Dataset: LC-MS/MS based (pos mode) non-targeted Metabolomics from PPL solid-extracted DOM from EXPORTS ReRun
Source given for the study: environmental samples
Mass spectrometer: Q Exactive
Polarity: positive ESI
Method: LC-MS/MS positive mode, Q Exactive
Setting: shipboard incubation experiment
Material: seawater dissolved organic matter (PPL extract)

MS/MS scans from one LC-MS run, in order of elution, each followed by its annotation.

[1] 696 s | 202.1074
73.0290=100 [C3H5O2+]  130.0864=42 [C6H12NO2+ (loss of C3H4O2)]  202.1074=40 [precursor]
Call: Composition C9H16NO4+; not identified further. Likely class: Carboxylic acids and derivatives. Estimated probability 0.99.

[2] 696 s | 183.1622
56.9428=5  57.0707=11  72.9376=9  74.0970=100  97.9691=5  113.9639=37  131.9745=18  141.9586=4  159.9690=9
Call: Unassigned.

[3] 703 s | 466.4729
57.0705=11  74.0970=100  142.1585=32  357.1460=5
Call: Not annotated.

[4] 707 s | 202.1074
73.0290=100 [C3H5O2+]  130.0864=44 [C6H12NO2+ (loss of C3H4O2)]  202.1074=39 [precursor]
Call: Composition C9H16NO4+; not identified further. Likely class: Carboxylic acids and derivatives. Estimated probability 0.99.

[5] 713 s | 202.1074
73.0290=100 [C3H5O2+]  130.0864=43 [C6H12NO2+ (loss of C3H4O2)]  202.1073=41 [precursor]
Call: Composition C9H16NO4+; not identified further. Likely class: Carboxylic acids and derivatives. Estimated probability 0.99.

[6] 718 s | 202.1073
73.0290=100 [C3H5O2+]  130.0863=43 [C6H12NO2+ (loss of C3H4O2)]  202.1073=40 [precursor]
Call: Composition C9H16NO4+; not identified further. Likely class: Carboxylic acids and derivatives. Estimated probability 0.99.

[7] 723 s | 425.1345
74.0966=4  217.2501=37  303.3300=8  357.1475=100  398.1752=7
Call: Unknown.

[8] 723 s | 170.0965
57.0453=2  92.0499=12 [C6H6N+ (loss of C6H6)]  93.0576=13 [C6H7N+•]  114.1280=10  170.0963=100 [precursor]
Call: Composition C12H12N+; not identified further. Likely class: Benzene and substituted derivatives. Estimated probability 1.00.

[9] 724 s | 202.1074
73.0290=100 [C3H5O2+]  130.0864=46 [C6H12NO2+ (loss of C3H4O2)]  202.1073=41 [precursor]
Call: Composition C9H16NO4+; not identified further. Likely class: Carboxylic acids and derivatives. Estimated probability 0.99.

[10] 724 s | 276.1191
50.9895=5  66.0374=5  72.0449=9 [C3H6NO+]  73.0290=100 [C3H5O2+]  90.0554=13 [C3H8NO2+]  204.0970=7  240.1137=5  276.1193=71 [precursor]
Call: Composition C10H18N3O6+; not identified further. Estimated probability 0.96.

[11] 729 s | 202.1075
73.0290=100 [C3H5O2+]  130.0863=48 [C6H12NO2+ (loss of C3H4O2)]  202.1073=48 [precursor]
Call: Composition C9H16NO4+; not identified further. Likely class: Carboxylic acids and derivatives. Estimated probability 0.99.

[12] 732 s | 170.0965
92.0500=12 [C6H6N+ (loss of C6H6)]  93.0576=12 [C6H7N+•]  114.1276=12  170.0963=100 [precursor]
Call: Composition C12H12N+; not identified further. Likely class: Benzene and substituted derivatives. Estimated probability 1.00.

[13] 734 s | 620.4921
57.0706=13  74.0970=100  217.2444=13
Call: No confident match or formula.

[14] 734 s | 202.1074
73.0290=100 [C3H5O2+]  130.0864=45 [C6H12NO2+ (loss of C3H4O2)]  202.1075=42 [precursor]
Call: Composition C9H16NO4+; not identified further. Likely class: Carboxylic acids and derivatives. Estimated probability 0.99.

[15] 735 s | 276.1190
61.0763=5 [C2H9N2+]  72.0448=14 [C3H6NO+]  73.0291=100 [C3H5O2+]  90.0552=14 [C3H8NO2+]  92.0844=5  126.0824=5  144.8456=6  204.0971=15  219.8373=24  276.1195=84 [precursor]
Call: Composition C10H18N3O6+; not identified further. Estimated probability 0.96.

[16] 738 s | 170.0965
92.0498=11 [C6H6N+ (loss of C6H6)]  93.0576=13 [C6H7N+•]  114.1277=10  170.0965=100 [precursor]
Call: Composition C12H12N+; not identified further. Likely class: Benzene and substituted derivatives. Estimated probability 1.00.

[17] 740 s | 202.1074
73.0290=100 [C3H5O2+]  130.0863=43 [C6H12NO2+ (loss of C3H4O2)]  202.1073=39 [precursor]
Call: Composition C9H16NO4+; not identified further. Likely class: Carboxylic acids and derivatives. Estimated probability 0.99.

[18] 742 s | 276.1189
55.0636=5  72.0448=7 [C3H6NO+]  73.0290=100 [C3H5O2+]  73.9849=6  90.0552=10 [C3H8NO2+]  107.0234=5 [C5H3N2O+]  164.9258=5  204.0972=15  276.1193=85 [precursor]
Call: Composition C10H18N3O6+; not identified further. Estimated probability 0.96.
